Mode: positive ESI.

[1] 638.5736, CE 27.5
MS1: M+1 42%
strong (>30%): 81.0706 [C6H9+] 95.0862 [C7H11+] 337.2744 339.2901 341.3057 603.5361 [C39H71O4+ (loss of H2O + NH3)]
medium (5-30%): 57.0344 [C3H5O+] 57.0708 [C4H9+] 67.0551 [C5H7+] 69.0707 [C5H9+] 71.0863 [C5H11+] 83.0863 [C6H11+] 85.1019 [C6H13+] 93.0706 [C7H9+] 97.1018 [C7H13+] 107.0861 [C8H11+] 109.1018 [C8H13+] 111.1174 [C8H15+] 121.1017 123.1173 135.1173 137.1329 149.1329 245.2273 [C18H29+] 263.2374 265.2531 [C18H33O+] 526.1840 582.2487
weak (<5%): 55.0552 96.9625 99.0810 147.1173 [C11H15+] 151.1486 161.1330 [C12H17+] 163.1483 [C12H19+] 247.2427 [C18H31+]
diacylglycerol; DG 36:2; C39H72O5; [M+NH4]+. Elutes at 825 s.

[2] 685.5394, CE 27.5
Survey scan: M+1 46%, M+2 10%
strong (>30%): 685.5391 [C41H74NaO6+ (precursor)]
medium (5-30%): 57.0708 [C4H9+] 67.0551 [C5H7+] 71.0864 [C5H11+] 81.0706 [C6H9+] 83.0863 [C6H11+] 95.0862 [C7H11+] 107.0861 [C8H11+] 109.1018 [C8H13+] 121.1017 133.0864 135.1172 381.3009 383.3162 [C21H44NaO4+] 403.2829 [C23H40NaO4+] 409.3323 463.3794 485.3617 [C29H50NaO4+] 491.4109 493.4261 [C29H58NaO4+] 513.3932 [C31H54NaO4+] 515.4085 [C31H56NaO4+]
weak (<5%): 69.0707 [C5H9+] 85.1020 [C6H13+] 89.0604 93.0706 [C7H9+] 97.1019 [C7H13+] 123.1173 155.1437 [C10H19O+] 359.0290 360.0295 405.2989 [C23H42NaO4+] 431.3145 [C25H44NaO4+] 437.3638 519.4423 617.5135 [C37H70NaO5+ (loss of C4H4O)]
Ion C41H74NaO6+, likely [M+Na]+ of C41H74O6; structure open. Class: Glycerolipids. Estimated probability 0.92. Elutes at 827 s.

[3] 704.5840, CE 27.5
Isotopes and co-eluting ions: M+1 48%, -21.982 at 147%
strong (>30%): 71.0500 [C4H7O+] 81.0706 [C6H9+] 91.0550 [C7H7+] 95.0862 [C7H11+] 119.0860 [C9H11+] 133.1016 [C10H13+] 145.0863 [C7H13O3+] 203.1800 [C15H23+] 383.3165 [C23H43O4+]
medium (5-30%): 57.0708 [C4H9+] 67.0551 [C5H7+] 69.0708 [C5H9+] 71.0864 [C5H11+] 83.0864 [C6H11+] 85.1019 [C6H13+] 89.0604 93.0706 [C7H9+] 96.9639 97.1019 [C7H13+] 105.0705 [C8H9+] 107.0861 [C8H11+] 109.1018 [C8H13+] 117.0704 [C9H9+] 121.1017 123.1173 131.0859 [C10H11+] 135.1173 145.1016 [C11H13+] 147.1172 [C11H15+] 157.1019 [C12H13+] 171.1174 [C13H15+] 189.1640 [C14H21+] 269.2268 287.2379 [C20H31O+] 313.2745 [C19H37O3+] 431.3165
Ion C43H78NO6+, likely [M+NH4]+ of C43H74O6; structure open. Class: Glycerolipids. Estimated probability 0.98. Elutes at 830 s.

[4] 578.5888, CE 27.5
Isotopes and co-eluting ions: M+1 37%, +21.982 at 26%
strong (>30%): 266.2850 [C18H36N+]
medium (5-30%): 69.0707 [C5H9+] 81.0707 [C6H9+] 83.0863 [C6H11+] 95.0862 [C7H11+] 97.1019 [C7H13+] 284.2955 [C18H38NO+] 312.3268 [C20H42NO+] 560.5781 [C38H74NO+ (loss of H2O)]
weak (<5%): 55.0551 57.0708 67.0551 71.0864 85.1019 96.0895 96.9624 109.1018 [C8H13+] 111.1175 121.1017 123.1174 135.1173 357.1475 372.3848
Ion formula C38H76NO2+; adduct and structure open. Estimated probability 1.00. Elutes at 833 s.

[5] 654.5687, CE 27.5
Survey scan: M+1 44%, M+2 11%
strong (>30%): 71.0500 [C4H7O+] 81.0706 [C6H9+] 83.0863 [C6H11+] 95.0862 [C7H11+] 109.1018 [C8H13+] 355.2850 381.3008 [C23H41O4+] 409.3323 [C25H45O4+] 549.4893 [C35H65O4+]
medium (5-30%): 55.0551 [C4H7+] 57.0708 [C4H9+] 67.0551 [C5H7+] 69.0707 [C5H9+] 71.0864 [C5H11+] 85.1019 [C6H13+] 89.0604 93.0706 [C7H9+] 97.1018 [C7H13+] 107.0861 [C8H11+] 111.1174 [C8H15+] 121.1017 123.1173 135.1172 137.1329 149.1329 211.2062 [C14H27O+] 237.2218 [C16H29O+] 247.2424 265.2532 [C18H33O+] 383.3164 465.3950 [C29H53O4+] 467.4108 [C29H55O4+] 581.2441
weak (<5%): 151.1486 [C11H19+] 239.2375 [C16H31O+] 437.3640 [C27H49O4+]
Lipid: TG 36:1 (C39H72O6, [M+NH4]+). Only the total of carbons and double bonds is known. Elutes at 838 s.

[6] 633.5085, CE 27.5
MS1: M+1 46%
strong (>30%): 355.2851 [C19H40NaO4+] 523.4741 633.5080 [C37H70NaO6+ (precursor)]
medium (5-30%): 57.0708 [C4H9+] 71.0500 [C4H7O+] 71.0864 [C5H11+] 81.0707 [C6H9+] 85.1019 [C6H13+] 89.0604 95.0862 [C7H11+] 97.1018 [C7H13+] 109.1018 [C8H13+] 211.2060 [C14H27O+] 377.2673 [C21H38NaO4+] 383.3166 [C23H43O4+] 405.2990 [C23H42NaO4+] 545.4560 [C33H62NaO4+ (loss of C4H8O2)]
weak (<5%): 67.0551 [C5H7+] 69.0707 [C5H9+] 83.0863 [C6H11+] 96.9642 99.1174 111.1174 [C8H15+] 123.1173 137.1329 193.1956 [C14H25+] 216.9238 218.9207 226.9518 229.2167 [C14H29O2+] 239.2379 [C16H31O+] 270.2813 371.1644 495.4433 611.5035 628.4372
Ion C37H70NaO6+, likely [M+Na]+ of C37H70O6; structure open. Class: Glycerolipids. Estimated probability 0.99. Elutes at 843 s.

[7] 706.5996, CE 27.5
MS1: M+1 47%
strong (>30%): 67.0551 [C5H7+] 71.0500 [C4H7O+] 81.0706 [C6H9+] 95.0862 [C7H11+] 109.1017 [C8H13+] 135.1172 407.3165 409.3321 601.5203
medium (5-30%): 57.0708 [C4H9+] 69.0707 [C5H9+] 71.0864 [C5H11+] 79.0550 [C6H7+] 83.0863 [C6H11+] 85.1019 [C6H13+] 89.0604 93.0705 [C7H9+] 97.1018 [C7H13+] 107.0860 [C8H11+] 111.1173 [C8H15+] 121.1016 123.1173 133.1015 [C10H13+] 137.1328 147.1172 [C11H15+] 149.1328 161.1328 [C12H17+] 163.1485 [C12H19+] 175.1486 [C13H19+] 245.2268 [C18H29+] 247.2424 263.2374 [C18H31O+] 265.2531 [C18H33O+] 411.3477 489.3947 519.4416
Lipid: TG 40:3 (C43H76O6, [M+NH4]+). Elutes at 849 s.

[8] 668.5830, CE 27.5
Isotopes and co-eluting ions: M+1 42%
strong (>30%): 57.0708 [C4H9+] 67.0552 [C5H7+] 71.0864 [C5H11+] 81.0707 [C6H9+] 83.0863 [C6H11+] 85.1020 [C6H13+] 95.0863 [C7H11+] 96.9633 97.1019 [C7H13+] 109.1018 [C8H13+] 135.1173 369.3005 409.3321 451.3795 [C28H51O4+] 479.4104 481.4266 [C30H57O4+]
medium (5-30%): 55.0551 [C4H7+] 69.0708 [C5H9+] 93.0705 [C7H9+] 107.0862 [C8H11+] 121.1016 123.1174 127.1121 [C8H15O+] 137.1329 155.1434 [C10H19O+] 226.9520 243.9424 265.2536 [C18H33O+] 311.2953 [C20H39O2+] 383.3162 397.3327 [C24H45O4+] 423.3478 425.3625 465.3955 [C29H53O4+] 493.4276 [C31H57O4+] 507.4418
[M+NH4]+ of TG 37:1, C40H74O6 (rule-based lipid annotation). Elutes at 853 s.

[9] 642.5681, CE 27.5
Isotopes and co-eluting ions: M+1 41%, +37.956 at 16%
strong (>30%): 57.0708 [C4H9+] 71.0864 [C5H11+] 81.0706 [C6H9+] 85.1019 [C6H13+] 95.0862 [C7H11+] 109.1017 [C8H13+] 155.1435 [C10H19O+] 383.3167 [C23H43O4+] 397.3316 425.3634 453.3953 [C28H53O4+]
medium (5-30%): 55.0551 [C4H7+] 67.0550 [C5H7+] 69.0707 [C5H9+] 83.0863 [C6H11+] 89.0603 96.9649 97.1018 [C7H13+] 99.0810 [C6H11O+] 111.1175 [C8H15+] 123.1172 133.0862 135.1172 137.1330 169.1591 [C11H21O+] 173.1541 [C10H21O2+] 177.1127 183.1748 [C12H23O+] 355.2852 [C21H39O4+] 369.3017 [C22H41O4+] 371.1641 411.3472 439.3792 467.4100 481.4275 [C30H57O4+] 509.4583 [C32H61O4+]
Lipid: TG 35:0 (C38H72O6, [M+NH4]+). Elutes at 853 s.

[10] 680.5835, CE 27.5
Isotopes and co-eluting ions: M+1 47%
strong (>30%): 71.0500 [C4H7O+] 81.0707 [C6H9+] 95.0862 [C7H11+] 109.1017 [C8H13+] 383.3166 [C23H43O4+] 407.3167 [C25H43O4+] 575.5050 [C37H67O4+]
medium (5-30%): 57.0708 [C4H9+] 67.0551 [C5H7+] 69.0708 [C5H9+] 71.0864 [C5H11+] 83.0863 [C6H11+] 85.1019 [C6H13+] 89.0604 93.0706 [C7H9+] 97.1018 [C7H13+] 107.0861 [C8H11+] 121.1017 123.1173 133.1016 [C10H13+] 135.1173 137.1329 149.1330 161.1329 [C12H17+] 163.1486 [C12H19+] 239.2376 [C16H31O+] 245.2272 [C18H29+] 263.2375 [C18H31O+]
weak (<5%): 79.0550 111.1174 119.0861 145.0863 [C7H13O3+] 147.1173 151.1484 [C11H19+] 175.1486 [C13H19+] 495.2663
Tentative composition C41H78NO6+. Elutes at 857 s.

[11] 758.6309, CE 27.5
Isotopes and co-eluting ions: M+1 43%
strong (>30%): 57.0708 [C4H9+] 67.0551 [C5H7+] 81.0707 [C6H9+] 83.0863 [C6H11+] 91.0581 93.0706 [C7H9+] 95.0862 [C7H11+] 107.0861 [C8H11+] 109.1018 [C8H13+] 121.1017 135.1172 167.0561 [C5H11O6+] 239.0956 [C15H13NO2+•] 299.0626 359.0292 463.3795 [C29H51O4+]
medium (5-30%): 69.0708 [C5H9+] 71.0864 [C5H11+] 79.0550 [C6H7+] 97.1018 [C7H13+] 123.1172 127.1123 [C8H15O+] 133.1051 147.1174 [C11H15+] 149.1329 161.1331 [C12H17+] 209.1033 [C8H17O6+] 225.0435 261.2223 [C18H29O+] 355.0705 415.0377 419.0866 461.3640 [C29H49O4+] 487.3796 [C31H51O4+] 571.4731 597.4894 [C39H65O4+]
Level 4: C47H84NO6+. Elutes at 858 s.

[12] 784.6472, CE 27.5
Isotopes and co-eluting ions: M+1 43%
strong (>30%): 67.0551 [C5H7+] 81.0707 [C6H9+] 93.0706 [C7H9+] 95.0862 [C7H11+] 97.1019 [C7H13+] 107.0862 [C8H11+] 109.1017 [C8H13+] 121.1017 135.1173 261.2217 487.3813 [C31H51O4+] 489.3949 597.4898 [C39H65O4+]
medium (5-30%): 57.0708 [C4H9+] 69.0707 [C5H9+] 71.0863 [C5H11+] 79.0550 [C6H7+] 83.0863 [C6H11+] 85.1020 [C6H13+] 96.9640 105.0706 [C8H9+] 111.1174 [C8H15+] 119.0860 [C9H11+] 123.1173 131.0858 [C10H11+] 133.1015 [C10H13+] 137.1329 145.1015 [C11H13+] 149.1327 155.1437 [C10H19O+] 161.1329 [C12H17+] 163.1484 [C12H19+] 173.1330 [C13H17+] 175.1486 [C13H19+] 216.9234 260.9929
[M+NH4]+ of TG 46:6, C49H82O6 (rule-based lipid annotation). Elutes at 872 s.

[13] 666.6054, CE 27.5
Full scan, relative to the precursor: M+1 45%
strong (>30%): 95.0862 [C7H11+] 339.2901 367.3212 631.5670
medium (5-30%): 55.0551 [C4H7+] 57.0708 [C4H9+] 67.0551 [C5H7+] 69.0706 [C5H9+] 71.0864 [C5H11+] 81.0707 [C6H9+] 83.0863 [C6H11+] 85.1020 [C6H13+] 96.9621 96.9656 97.1019 [C7H13+] 107.0860 [C8H11+] 109.1017 [C8H13+] 111.1174 [C8H15+] 121.1018 123.1174 135.1172 137.1330 149.1330 265.2533 [C18H33O+] 293.2851 [C20H37O+] 311.2952 [C20H39O2+] 367.2849
weak (<5%): 57.0343 93.0705 [C7H9+] 163.1484 191.1804 228.7910 247.2424 275.2735 497.2746 498.2764
[M+NH4]+ of DG 18:1_20:1, C41H76O5 (rule-based lipid annotation). Elutes at 880 s.

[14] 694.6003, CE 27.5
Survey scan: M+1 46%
strong (>30%): 57.0708 [C4H9+] 67.0552 [C5H7+] 69.0708 [C5H9+] 71.0864 [C5H11+] 81.0707 [C6H9+] 83.0863 [C6H11+] 85.0656 [C5H9O+] 95.0863 [C7H11+] 96.9645 97.1020 [C7H13+] 109.1017 [C8H13+] 123.1174 135.1174 226.9521 395.3161 397.3325 [C24H45O4+] 409.3324 [C25H45O4+] 421.3325 [C26H45O4+] 435.3484 [C27H47O4+] 575.5051 [C37H67O4+]
medium (5-30%): 71.0500 [C4H7O+] 85.1021 [C6H13+] 93.0705 [C7H9+] 99.0811 [C6H11O+] 107.0862 [C8H11+] 111.1173 [C8H15+] 121.1016 137.1330 149.1332 218.9205 263.2379 [C18H31O+] 265.2532 [C18H33O+] 493.4264 [C31H57O4+] 495.2674 561.4901 [C36H65O4+] 589.5212 [C38H69O4+]
Level 3: TG 39:2 | C42H76O6 | [M+NH4]+. Elutes at 882 s.

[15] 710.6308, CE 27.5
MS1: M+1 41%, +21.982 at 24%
strong (>30%): 57.0708 [C4H9+] 67.0551 [C5H7+] 69.0707 [C5H9+] 71.0865 [C5H11+] 81.0707 [C6H9+] 83.0863 [C6H11+] 95.0863 [C7H11+] 96.9627 109.1019 [C8H13+] 111.1173 [C8H15+] 121.1017 135.1172 411.3115 [C24H43O5+] 437.3272 439.3708 466.3991 467.4017 577.5194
medium (5-30%): 71.0500 [C4H7O+] 74.0972 85.1019 [C6H13+] 96.9661 97.1018 [C7H13+] 99.0448 [C5H7O2+] 123.1173 127.1119 [C8H15O+] 149.1329 371.1643 437.3614 438.3677 465.3591 493.4178 496.2690 520.4450 521.4509 549.4875
Ion C43H84NO6+, likely [M+NH4]+ of C43H80O6; structure open. Class: Glycerolipids. Estimated probability 0.92. Elutes at 887 s.

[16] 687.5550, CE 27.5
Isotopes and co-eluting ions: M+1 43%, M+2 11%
strong (>30%): 687.5551 [C41H76NaO6+ (precursor)]
medium (5-30%): 57.0708 [C4H9+] 71.0864 [C5H11+] 81.0707 [C6H9+] 83.0863 [C6H11+] 95.0862 [C7H11+] 109.1017 [C8H13+] 127.1122 [C8H15O+] 155.1434 [C10H19O+] 383.3165 405.2986 [C23H42NaO4+] 437.3638 439.3792 [C25H52NaO4+] 465.3952 487.3770 [C29H52NaO4+] 493.4265 515.4084 [C31H56NaO4+] 521.4578 543.4397 [C33H60NaO4+]
weak (<5%): 67.0551 [C5H7+] 69.0707 [C5H9+] 85.1019 [C6H13+] 97.1018 [C7H13+] 111.1173 [C8H15+] 121.1017 123.1173 135.1172 137.1328 145.1227 [C8H17O2+] 173.1541 [C10H21O2+] 183.1749 [C12H23O+] 265.2532 [C18H33O+] 411.3475 [C23H48NaO4+] 433.3305 [C25H46NaO4+] 459.3460 [C27H48NaO4+] 461.3616 [C27H50NaO4+]
Ion C41H76NaO6+, likely [M+Na]+ of C41H76O6; structure open. Class: Glycerolipids. Estimated probability 0.98. Elutes at 892 s.

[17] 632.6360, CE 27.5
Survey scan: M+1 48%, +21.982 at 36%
strong (>30%): 266.2850 [C18H36N+]
medium (5-30%): 69.0707 [C5H9+] 83.0863 [C6H11+] 97.1018 [C7H13+] 284.2956 [C18H38NO+] 614.6252 [C42H80NO+ (loss of H2O)]
weak (<5%): 55.0551 57.0708 67.0551 71.0863 81.0707 95.0863 [C7H11+] 96.9648 109.1018 111.1174 123.1174 331.3368 349.3475 366.3743
Ion formula C42H82NO2+; adduct and structure open. Estimated probability 1.00. Elutes at 892 s.

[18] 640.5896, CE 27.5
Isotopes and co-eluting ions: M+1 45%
strong (>30%): 83.0863 [C6H11+] 89.0604 95.0862 [C7H11+] 133.0863 135.1172 339.2901 341.3058 [C21H41O3+] 605.5516
medium (5-30%): 57.0708 [C4H9+] 67.0551 [C5H7+] 69.0707 [C5H9+] 71.0864 [C5H11+] 81.0707 [C6H9+] 85.1019 [C6H13+] 93.0705 [C7H9+] 97.1019 [C7H13+] 107.0861 [C8H11+] 109.1018 [C8H13+] 111.1174 [C8H15+] 121.1017 123.1172 137.1329 149.1177 149.1330 177.1125 191.1802 [C14H23+] 232.9089 247.2426 [C18H31+] 265.2533 [C18H33O+] 313.2747 [C19H37O3+]
weak (<5%): 57.0344 [C3H5O+] 151.1485 [C11H19+] 153.1278 239.1496 283.1764 311.3146
DG 18:0_18:1, C39H74O5, [M+NH4]+; diacylglycerol by its class-specific fragments. Elutes at 893 s.

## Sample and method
Source: Homo sapiens
MS platform: Thermo Q Exactive Orbitrap
Study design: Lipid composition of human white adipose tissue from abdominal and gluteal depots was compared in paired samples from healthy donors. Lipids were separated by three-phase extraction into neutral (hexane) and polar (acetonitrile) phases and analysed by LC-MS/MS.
Clinical group: healthy
Extract: hexane phase (neutral lipids)
Material: adipose tissue
This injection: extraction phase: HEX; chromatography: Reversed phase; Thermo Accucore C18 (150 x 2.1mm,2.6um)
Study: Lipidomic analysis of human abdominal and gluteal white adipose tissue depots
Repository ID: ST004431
